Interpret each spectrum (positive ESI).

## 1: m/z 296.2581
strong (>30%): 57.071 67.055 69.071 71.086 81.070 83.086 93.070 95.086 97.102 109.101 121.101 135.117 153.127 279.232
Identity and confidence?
Fragment formulas: 279.232 C18H31O2+, 109.101 C8H13+, 95.086 C7H11+, 81.070 C6H9+. The ion is C18H34NO2+. Eluted at 282 s.

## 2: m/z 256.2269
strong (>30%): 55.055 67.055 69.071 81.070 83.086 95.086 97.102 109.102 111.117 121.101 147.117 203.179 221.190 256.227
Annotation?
The ion is C15H30NO2+. Eluted at 284 s.

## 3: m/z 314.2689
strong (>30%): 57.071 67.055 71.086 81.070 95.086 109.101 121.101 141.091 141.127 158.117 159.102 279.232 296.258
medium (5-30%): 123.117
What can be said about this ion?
The ion is C18H36NO3+. Eluted at 284 s.

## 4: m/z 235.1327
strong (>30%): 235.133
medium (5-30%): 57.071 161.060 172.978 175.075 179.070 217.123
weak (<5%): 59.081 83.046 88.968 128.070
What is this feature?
The ion is C14H19O3+. Eluted at 285 s.
Structure candidates for C14H18O3 [M+H]+, most likely first: 7-hydroxy-2,2-dimethyl-8-propyl-3H-chromen-4-one, CCCc1c(O)ccc2c1OC(C)(C)CC2=O 0.12; CC1(C)CCc2cc3c(cc2O1)OCCC3O 0.11; 5-hydroxy-2,2-dimethyl-7-propan-2-yl-3H-chromen-4-one, CC(C)c1cc(O)c2c(c1)OC(C)(C)CC2=O 0.09; 5-hydroxy-2,2-dimethyl-7-propyl-3H-chromen-4-one, CCCc1cc(O)c2c(c1)OC(C)(C)CC2=O 0.05; something else 0.63

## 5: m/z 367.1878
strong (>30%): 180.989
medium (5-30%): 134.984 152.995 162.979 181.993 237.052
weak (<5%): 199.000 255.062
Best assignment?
Likely formula C16H31O7P ([M+H]+, ion C16H32O7P+). Likely class: Organic phosphonic acids and derivatives. Eluted at 286 s.
Structure candidates for C16H31O7P [M+H]+, most likely first: CCCCOC(=O)CC(C(=O)O)P(=O)(OCCCC)OCCCC (in silico) 0.07; CCCCOC(=O)CC(C(=O)OCCCC)P(=O)(OCC)OCC (in silico) 0.05; something else 0.88

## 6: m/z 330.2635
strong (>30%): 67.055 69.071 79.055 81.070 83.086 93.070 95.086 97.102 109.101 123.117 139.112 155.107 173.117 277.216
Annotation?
Main product ions: 109.101 C8H13+, 81.070 C6H9+, 67.055 C5H7+. Likely formula C18H32O4 ([M+NH4]+, ion C18H36NO4+). Eluted at 290 s.

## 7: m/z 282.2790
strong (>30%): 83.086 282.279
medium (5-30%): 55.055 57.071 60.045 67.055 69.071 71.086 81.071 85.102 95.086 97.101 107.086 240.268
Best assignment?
The ion is C18H36NO+. Eluted at 291 s.
Structure candidates, most likely first: N-[(E)-hexadec-2-enyl]acetamide, CCCCCCCCCCCCCC=CCNC(C)=O as [M+H]+ 0.26; N-[(2S,3R)-3-hydroxyhexadecan-2-yl]acetamide, CCCCCCCCCCCCCC(O)C(C)NC(C)=O as [M+H-H2O]+ 0.08; something else 0.66

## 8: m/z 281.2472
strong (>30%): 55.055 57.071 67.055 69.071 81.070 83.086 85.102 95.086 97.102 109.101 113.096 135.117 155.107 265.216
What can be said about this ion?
Fragments: 113.096 C7H13O+, 95.086 C7H11+, 85.102 C6H13+, 83.086 C6H11+, 81.070 C6H9+, 69.071 C5H9+. The ion is C18H33O2+. Likely class: Fatty Acyls. Eluted at 301 s.

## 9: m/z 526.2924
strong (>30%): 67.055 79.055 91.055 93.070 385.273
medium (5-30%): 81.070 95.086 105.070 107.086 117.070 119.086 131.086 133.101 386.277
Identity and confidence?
Fragment formulas: 385.273 C25H37O3+, 91.055 C7H7+. Fragments are those of a lysophosphatidylethanolamine. Mass fits LPE 22:6, C27H44NO7P, as [M+H]+. The chain is known only by its carbons and double bonds. Eluted at 302 s.

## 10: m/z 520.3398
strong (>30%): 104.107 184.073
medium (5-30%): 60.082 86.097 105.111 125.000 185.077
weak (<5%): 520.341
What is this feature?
Fragments are those of a lysophosphatidylcholine. Mass fits LPC 18:2, C26H50NO7P, as [M+H]+. Eluted at 306 s.

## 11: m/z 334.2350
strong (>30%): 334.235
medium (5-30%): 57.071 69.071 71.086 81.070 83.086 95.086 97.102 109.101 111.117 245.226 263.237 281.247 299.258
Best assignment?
The ion is C18H33NNaO3+. This ion alone may not settle the call. Eluted at 306 s.

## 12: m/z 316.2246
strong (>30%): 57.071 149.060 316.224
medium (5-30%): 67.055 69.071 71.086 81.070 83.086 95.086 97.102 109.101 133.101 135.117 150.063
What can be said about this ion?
The ion is C18H31NNaO2+. This ion alone may not settle the call. Eluted at 306 s.

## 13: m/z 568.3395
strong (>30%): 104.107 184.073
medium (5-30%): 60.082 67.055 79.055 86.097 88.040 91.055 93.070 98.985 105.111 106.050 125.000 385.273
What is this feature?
Fragments are those of a lysophosphatidylcholine. Mass fits LPC 22:6, C30H50NO7P, as [M+H]+. Eluted at 307 s.

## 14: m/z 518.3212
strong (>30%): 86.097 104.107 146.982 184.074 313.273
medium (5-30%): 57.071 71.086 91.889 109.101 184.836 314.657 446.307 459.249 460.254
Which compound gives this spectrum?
Main product ions: 146.982 C2H5NaO4P+, 104.107 C5H14NO+. [M+Na]+ of C24H50NO7P. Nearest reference: LPC 16:0; the fit is partial. Branching and the place of the chain on the backbone are not determined. Belongs to lysophosphatidylcholine. Eluted at 312 s.

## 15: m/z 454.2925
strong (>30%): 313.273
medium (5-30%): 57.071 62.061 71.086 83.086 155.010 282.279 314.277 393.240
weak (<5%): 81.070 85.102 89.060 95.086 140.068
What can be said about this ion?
Lipid: LPE 16:0 (C21H44NO7P, [M+H]+). Eluted at 315 s.

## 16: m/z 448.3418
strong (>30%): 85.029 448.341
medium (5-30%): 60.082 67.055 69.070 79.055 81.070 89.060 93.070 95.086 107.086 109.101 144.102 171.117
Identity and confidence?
[M+H]+ of CAR 20:4, C27H45NO4; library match, given at the level the spectrum supports. The chain is known only by its carbons and double bonds. Class: acylcarnitine. Eluted at 316 s.

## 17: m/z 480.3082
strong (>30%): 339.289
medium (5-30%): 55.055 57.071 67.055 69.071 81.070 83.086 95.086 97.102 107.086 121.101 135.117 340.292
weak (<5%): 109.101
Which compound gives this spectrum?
Lipid: LPE 18:1 (C23H46NO7P, [M+H]+). Eluted at 318 s.

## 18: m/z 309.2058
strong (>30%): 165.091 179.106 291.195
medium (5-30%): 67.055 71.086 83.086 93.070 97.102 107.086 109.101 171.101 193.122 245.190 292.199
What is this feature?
Fragment formulas: 291.195 C18H27O3+, 165.091 C10H13O2+. The ion is C18H29O4+. Eluted at 320 s.

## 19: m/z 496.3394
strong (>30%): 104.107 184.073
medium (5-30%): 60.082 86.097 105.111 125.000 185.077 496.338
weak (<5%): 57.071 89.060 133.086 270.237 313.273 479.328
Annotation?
Fragments: 184.073 C5H15NO4P+, 125.000 C2H6O4P+, 104.107 C5H14NO+, 86.097 C5H12N+. LPC 16:0, C24H50NO7P, [M+H]+; lysophosphatidylcholine by its class-specific fragments. Eluted at 322 s.

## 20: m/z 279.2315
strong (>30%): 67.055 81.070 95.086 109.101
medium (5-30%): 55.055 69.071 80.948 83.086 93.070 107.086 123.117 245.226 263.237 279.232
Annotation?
Assigned ions: 109.101 C8H13+, 95.086 C7H11+, 81.070 C6H9+, 67.055 C5H7+. The ion is C18H31O2+. Likely class: Fatty Acyls. Eluted at 326 s.

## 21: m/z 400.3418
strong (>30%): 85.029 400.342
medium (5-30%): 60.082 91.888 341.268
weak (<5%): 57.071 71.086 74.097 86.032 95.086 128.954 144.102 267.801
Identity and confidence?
The ion is C23H46NO4+. Likely class: Fatty Acyls. Eluted at 327 s.

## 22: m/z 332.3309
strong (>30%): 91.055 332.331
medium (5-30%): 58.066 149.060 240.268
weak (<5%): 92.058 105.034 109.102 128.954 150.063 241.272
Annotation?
[M]+ of C23H42N: Benzyl-dimethyl-tetradecylammonium, CCCCCCCCCCCCCC[N+](C)(C)Cc1ccccc1, or an isomer much like it. Likely class: Benzene and substituted derivatives. Eluted at 334 s.
Structure candidates for C23H42N [M]+, most likely first: Benzyl-dimethyl-tetradecylammonium, CCCCCCCCCCCCCC[N+](C)(C)Cc1ccccc1 0.96; something else 0.04

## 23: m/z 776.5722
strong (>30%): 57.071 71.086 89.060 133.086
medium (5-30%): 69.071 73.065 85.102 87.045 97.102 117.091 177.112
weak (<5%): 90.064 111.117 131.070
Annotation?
Assigned ions: 133.086 C6H13O3+, 89.060 C4H9O2+, 57.071 C4H9+. Likely formula C38H78O14 ([M+NH4]+, ion C38H82NO14+). Likely class: Organooxygen compounds. Eluted at 335 s.
Structure candidates for C38H78O14 [M+NH4]+, most likely first: CCCCCCCCCCCCOCCOCCOCCOCCOCCOCCOCCOCCOCCOCCOCCOCCOCCO 0.47; something else 0.53

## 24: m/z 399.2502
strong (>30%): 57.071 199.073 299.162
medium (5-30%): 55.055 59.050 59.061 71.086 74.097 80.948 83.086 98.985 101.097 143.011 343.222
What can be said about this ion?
Best structure, with high confidence: Tri(butoxyethyl)phosphate, CCCCOCCOP(=O)(OCCOCCCC)OCCOCCCC (C18H39O7P, [M+H]+). Likely class: Organic phosphoric acids and derivatives. Eluted at 337 s.
Structure candidates for C18H39O7P [M+H]+, most likely first: Tri(butoxyethyl)phosphate, CCCCOCCOP(=O)(OCCOCCCC)OCCOCCCC 0.93; something else 0.07

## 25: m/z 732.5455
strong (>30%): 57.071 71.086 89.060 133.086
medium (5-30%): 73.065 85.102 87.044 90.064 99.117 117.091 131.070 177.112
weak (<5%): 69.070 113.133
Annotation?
Likely formula C36H74O13 ([M+NH4]+, ion C36H78NO13+). Likely class: Organooxygen compounds. Eluted at 339 s.
Structure candidates for C36H74O13 [M+NH4]+, most likely first: CCCCCCCCCCCCOCCOCCOCCOCCOCCOCCOCCOCCOCCOCCOCCOCCO 0.46; something else 0.54

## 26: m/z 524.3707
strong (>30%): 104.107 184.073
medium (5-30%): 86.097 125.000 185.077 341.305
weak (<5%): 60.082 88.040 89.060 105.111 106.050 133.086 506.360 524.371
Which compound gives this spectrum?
Level 3: LPC 18:0 | C26H54NO7P | [M+H]+. Eluted at 347 s.

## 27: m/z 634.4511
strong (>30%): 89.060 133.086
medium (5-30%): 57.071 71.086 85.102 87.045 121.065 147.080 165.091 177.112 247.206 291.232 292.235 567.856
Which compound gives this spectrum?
[M+NH4]+ of Nonoxynol-9 (C33H60O10); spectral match. CCCCCCCCCc1ccc(OCCOCCOCCOCCOCCOCCOCCOCCOCCO)cc1. Class: Benzenoids / Phenol ethers. Eluted at 348 s.

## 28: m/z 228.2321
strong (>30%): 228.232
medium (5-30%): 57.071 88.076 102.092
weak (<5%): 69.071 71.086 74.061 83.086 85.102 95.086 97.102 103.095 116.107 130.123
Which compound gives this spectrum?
[M+H]+ of C14H29NO: Tetradecanamide, CCCCCCCCCCCCCC(N)=O, or an isomer much like it. Likely class: Fatty Acyls. Eluted at 349 s.
Structure candidates for C14H29NO [M+H]+, most likely first: Tetradecanamide, CCCCCCCCCCCCCC(N)=O 0.93; something else 0.07

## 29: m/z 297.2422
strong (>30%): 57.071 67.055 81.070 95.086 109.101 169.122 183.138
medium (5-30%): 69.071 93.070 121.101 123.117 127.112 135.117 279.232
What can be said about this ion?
Peaks explained: 169.122 C10H17O2+, 109.101 C8H13+, 95.086 C7H11+, 81.070 C6H9+. The ion is C18H33O3+. Eluted at 349 s.

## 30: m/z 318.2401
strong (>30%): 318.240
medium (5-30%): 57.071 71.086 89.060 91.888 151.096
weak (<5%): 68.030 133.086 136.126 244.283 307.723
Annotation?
The ion is C18H33NNaO2+. This ion alone may not settle the call. Eluted at 351 s.

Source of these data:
Organism: Homo sapiens
MS platform: Q Exactive
Study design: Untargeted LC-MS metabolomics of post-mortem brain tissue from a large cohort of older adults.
Material: brain tissue
Study: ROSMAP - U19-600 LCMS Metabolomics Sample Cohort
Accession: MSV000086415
